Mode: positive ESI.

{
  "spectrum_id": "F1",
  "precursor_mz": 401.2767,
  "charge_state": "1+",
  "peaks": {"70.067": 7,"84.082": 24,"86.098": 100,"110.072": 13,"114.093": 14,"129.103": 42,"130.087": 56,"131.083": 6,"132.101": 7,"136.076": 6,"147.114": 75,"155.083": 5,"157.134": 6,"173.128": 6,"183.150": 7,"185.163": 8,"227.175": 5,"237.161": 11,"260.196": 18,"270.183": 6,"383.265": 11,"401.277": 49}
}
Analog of isoleucylisoleucyllysine (CCC(C)C(N)C(=O)NC(C(=O)NC(CCCCN)C(=O)O)C(C)CC); mass difference +27.9949, +CO. Ion C19H37N4O5+, neutral C19H36N4O5. Treat the relationship as a lead only. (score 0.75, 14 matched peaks). Retention 3.3 min.
Assigned peaks: 401.277 precursor; 270.183 C13H24N3O3+; 147.114 C6H15N2O2+; 130.087 C6H12NO2+; 129.103 C6H13N2O+; 114.093 C6H12NO+; 110.072 C5H8N3+; 86.098 C5H12N+; 84.082 C5H10N+

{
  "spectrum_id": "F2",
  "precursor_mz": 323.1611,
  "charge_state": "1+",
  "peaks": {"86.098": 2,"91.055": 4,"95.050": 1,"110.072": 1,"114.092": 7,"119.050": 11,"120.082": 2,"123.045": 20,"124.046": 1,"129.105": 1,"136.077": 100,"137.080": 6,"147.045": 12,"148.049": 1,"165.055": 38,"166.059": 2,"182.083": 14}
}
Ion C16H23N2O5+, likely [M+H]+ of C16H22N2O5; structure open. Class: Carboxylic acids and derivatives. Estimated probability 0.97. Retention 3.5 min.
Assigned peaks: 182.083 C9H12NO3+; 165.055 C9H9O3+; 147.045 C9H7O2+; 136.077 C8H10NO+; 123.045 C7H7O2+; 119.050 C8H7O+; 114.092 C6H12NO+; 91.055 C7H7+

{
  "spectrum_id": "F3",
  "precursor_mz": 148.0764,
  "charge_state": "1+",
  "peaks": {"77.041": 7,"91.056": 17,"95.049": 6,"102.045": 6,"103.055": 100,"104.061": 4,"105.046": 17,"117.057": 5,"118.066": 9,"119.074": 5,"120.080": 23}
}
The ion is C9H10NO+. Estimated probability 1.00. Retention 3.1 min.
Assigned peaks: 118.066 C8H8N+ (CH2O lost); 103.055 C8H7+ (CH3NO lost); 95.049 C6H7O+ (C3H3N lost); 91.056 C7H7+ (C2H3NO lost)

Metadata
Source given for the study: food metagenome
Instrument: maXis
Material: black ant
Extract: ethanol-water (19:1)
Method: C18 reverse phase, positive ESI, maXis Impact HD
Project: GFOP - Food - Italy - Italy plate2
Tags: food, Italy
